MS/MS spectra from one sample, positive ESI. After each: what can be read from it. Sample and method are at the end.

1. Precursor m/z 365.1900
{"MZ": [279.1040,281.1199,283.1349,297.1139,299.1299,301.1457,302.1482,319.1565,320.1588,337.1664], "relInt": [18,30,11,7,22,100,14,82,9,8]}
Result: No confident match or formula. RT 7.5 min.

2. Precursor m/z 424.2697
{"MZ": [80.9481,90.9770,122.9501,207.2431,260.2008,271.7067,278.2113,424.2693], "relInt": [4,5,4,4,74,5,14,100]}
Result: The ion is C23H38NO6+. (p = 0.92). RT 3.6 min.
Peaks: 260.2008: C17H26NO+; 278.2113: C17H28NO2+; 424.2693: C23H38NO6+ (precursor)

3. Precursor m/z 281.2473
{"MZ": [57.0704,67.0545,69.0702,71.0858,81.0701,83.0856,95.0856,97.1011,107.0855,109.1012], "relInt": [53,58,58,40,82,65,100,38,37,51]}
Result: Lipid FA 18:2 (C18H32O2, [M+H]+), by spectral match. RT 6.0 min.
Peaks: 57.0704: C4H9+; 67.0545: C5H7+; 69.0702: C5H9+; 71.0858: C5H11+; 81.0701: C6H9+; 83.0856: C6H11+; 95.0856: C7H11+; 97.1011: C7H13+; 107.0855: C8H11+; 109.1012: C8H13+

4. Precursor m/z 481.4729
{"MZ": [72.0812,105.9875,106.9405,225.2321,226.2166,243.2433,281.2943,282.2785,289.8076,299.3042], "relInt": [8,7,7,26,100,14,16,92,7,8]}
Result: Likely formula C30H60N2O2 ([M+H]+, ion C30H61N2O2+). (p = 0.94). RT 9.7 min.
Peaks: 72.0812: C4H10N+; 225.2321: C14H29N2+; 226.2166: C14H28NO+; 243.2433: C14H31N2O+; 281.2943: C18H37N2+; 282.2785: C18H36NO+
Ranked candidates for C30H60N2O2 [M+H]+: CCCCCCCCCCCCCCCC(=O)NCCNC(=O)CCCCCCCCCCC (in silico) 0.18; other 0.82

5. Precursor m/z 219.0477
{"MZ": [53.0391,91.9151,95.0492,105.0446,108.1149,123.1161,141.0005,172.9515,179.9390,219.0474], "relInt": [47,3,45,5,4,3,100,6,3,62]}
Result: The ion is C12H11O2S+. (p = 1.00). RT 4.8 min.
Peaks: 53.0391: C4H5+; 95.0492: C6H7O+; 141.0005: C6H5O2S+ (loss of C6H6); 219.0474: C12H11O2S+ (precursor)

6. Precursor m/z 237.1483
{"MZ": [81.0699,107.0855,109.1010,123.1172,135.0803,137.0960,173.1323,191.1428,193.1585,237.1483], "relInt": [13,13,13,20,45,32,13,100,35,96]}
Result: The ion is C14H21O3+. (p = 1.00). RT 4.8 min.
Peaks: 81.0699: C6H9+; 107.0855: C8H11+; 109.1010: C8H13+; 123.1172: C9H15+; 135.0803: C9H11O+; 137.0960: C9H13O+; 173.1323: C13H17+ (loss of CH2O2 + H2O); 191.1428: C13H19O+ (loss of CH2O2); 193.1585: C13H21O+ (loss of CO2); 237.1483: C14H21O3+ (precursor)

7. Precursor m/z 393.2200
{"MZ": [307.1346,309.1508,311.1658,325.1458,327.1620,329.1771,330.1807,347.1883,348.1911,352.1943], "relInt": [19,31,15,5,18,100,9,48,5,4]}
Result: Unassigned. RT 8.2 min.

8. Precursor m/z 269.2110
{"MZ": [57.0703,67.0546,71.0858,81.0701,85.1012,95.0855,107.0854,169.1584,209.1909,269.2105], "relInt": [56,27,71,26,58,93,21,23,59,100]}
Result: The ion is C16H29O3+. (p = 1.00). RT 6.0 min.
Peaks: 57.0703: C4H9+; 67.0546: C5H7+; 71.0858: C5H11+; 81.0701: C6H9+; 85.1012: C6H13+; 95.0855: C7H11+; 107.0854: C8H11+; 169.1584: C11H21O+; 209.1909: C14H25O+ (loss of C2H4O2); 269.2105: C16H29O3+ (precursor)

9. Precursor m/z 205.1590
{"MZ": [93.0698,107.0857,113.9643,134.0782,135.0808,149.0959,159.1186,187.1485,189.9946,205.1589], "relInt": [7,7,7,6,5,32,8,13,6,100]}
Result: The ion is C14H21O+. (p = 0.98). RT 4.1 min.
Peaks: 93.0698: C7H9+; 107.0857: C8H11+ (loss of C6H10O); 135.0808: C9H11O+ (loss of C5H10); 149.0959: C10H13O+ (loss of C4H8); 187.1485: C14H19+ (loss of H2O); 205.1589: C14H21O+ (precursor)

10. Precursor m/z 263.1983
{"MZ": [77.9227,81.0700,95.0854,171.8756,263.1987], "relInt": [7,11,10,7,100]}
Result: The ion is C15H28NaO2+. Another ion of the same compound would help confirm this. (p = 0.97). RT 6.3 min.
Peaks: 81.0700: C6H9+; 95.0854: C7H11+; 263.1987: C15H28NaO2+ (precursor)

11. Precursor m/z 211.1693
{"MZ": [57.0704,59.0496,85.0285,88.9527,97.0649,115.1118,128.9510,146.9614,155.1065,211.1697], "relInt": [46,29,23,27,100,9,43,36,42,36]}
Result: Likely formula C13H22O2 ([M+H]+, ion C13H23O2+). (p = 0.94). RT 5.7 min.
Peaks: 57.0704: C4H9+; 59.0496: C3H7O+; 85.0285: C4H5O2+; 97.0649: C6H9O+; 115.1118: C7H15O+ (loss of C6H8O); 155.1065: C9H15O2+ (loss of C4H8); 211.1697: C13H23O2+ (precursor)

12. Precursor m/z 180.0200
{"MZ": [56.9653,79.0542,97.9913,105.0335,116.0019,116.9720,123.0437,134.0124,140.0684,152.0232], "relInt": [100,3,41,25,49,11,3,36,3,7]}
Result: No annotation. RT 2.8 min.

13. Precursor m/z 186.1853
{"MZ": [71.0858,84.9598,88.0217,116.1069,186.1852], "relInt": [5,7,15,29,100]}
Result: Likely formula C11H23NO ([M+H]+, ion C11H24NO+). (p = 0.99). RT 5.7 min.
Peaks: 71.0858: C5H11+; 116.1069: C6H14NO+ (loss of C5H10); 186.1852: C11H24NO+ (precursor)
Ranked candidates for C11H23NO [M+H]+: CCC(C)CNC(=O)C(C)C(C)C (in silico) 0.12; N-[(2S)-2-methylbutyl]hexanamide, CCCCCC(=O)NCC(C)CC 0.08; 3-methyl-N-(2-methylbutyl)pentanamide, CCC(C)CNC(=O)CC(C)CC 0.08; N-pentylhexanamide, CCCCCNC(=O)CCCCC 0.07; other 0.65

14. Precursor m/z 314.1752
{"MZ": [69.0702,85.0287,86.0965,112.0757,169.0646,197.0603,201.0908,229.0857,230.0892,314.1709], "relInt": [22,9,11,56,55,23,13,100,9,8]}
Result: The ion is C19H24NO3+. (p = 1.00). RT 4.1 min.
Peaks: 69.0702: C5H9+; 85.0287: C4H5O2+; 86.0965: C5H12N+; 112.0757: C6H10NO+; 169.0646: C12H9O+; 197.0603: C13H9O2+; 201.0908: C13H13O2+; 229.0857: C14H13O3+ (loss of C5H11N)

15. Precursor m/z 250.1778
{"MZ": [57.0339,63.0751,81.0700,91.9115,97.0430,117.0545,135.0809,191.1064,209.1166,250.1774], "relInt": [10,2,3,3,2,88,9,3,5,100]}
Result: The ion is C13H25NNaO2+. Another ion of the same compound would help confirm this. (p = 0.95). RT 4.6 min.
Peaks: 57.0339: C3H5O+; 135.0809: C9H11O+; 250.1774: C13H25NNaO2+ (precursor)

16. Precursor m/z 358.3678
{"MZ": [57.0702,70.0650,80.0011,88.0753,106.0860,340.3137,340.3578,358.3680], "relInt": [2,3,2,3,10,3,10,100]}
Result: The ion is C22H48NO2+. (p = 1.00). RT 7.1 min.
Peaks: 57.0702: C4H9+; 340.3578: C22H46NO+ (loss of H2O); 358.3680: C22H48NO2+ (precursor)

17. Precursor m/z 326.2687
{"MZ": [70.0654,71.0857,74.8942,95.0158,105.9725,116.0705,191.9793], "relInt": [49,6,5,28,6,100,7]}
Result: The ion is C19H36NO3+. Likely class: Carboxylic acids and derivatives. (p = 1.00). RT 7.2 min.
Peaks: 70.0654: C4H8N+; 71.0857: C5H11+; 116.0705: C5H10NO2+
Ranked candidates: 1-tetradecanoylpyrrolidine-2-carboxylic acid, CCCCCCCCCCCCCC(=O)N1CCCC1C(=O)O as [M+H]+ 0.45; Ser-C16:0, CCCCCCCCCCCCCCCC(=O)NC(CO)C(=O)O as [M+H-H2O]+ 0.09; other 0.46

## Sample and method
Species: Homo sapiens
MS platform: Q Exactive
Preparation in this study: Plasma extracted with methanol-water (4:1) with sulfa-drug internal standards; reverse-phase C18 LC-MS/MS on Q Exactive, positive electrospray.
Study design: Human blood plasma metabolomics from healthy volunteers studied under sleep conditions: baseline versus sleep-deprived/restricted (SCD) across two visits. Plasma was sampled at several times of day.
Run details: extract: methanol-water (4:1); sampling clock time: 11:15; method: C18 positive mode Q Exactive; material: blood plasma; time: Visit1; clinical group: sleep deprivation
Study: ONR Primary - Human-Plasma
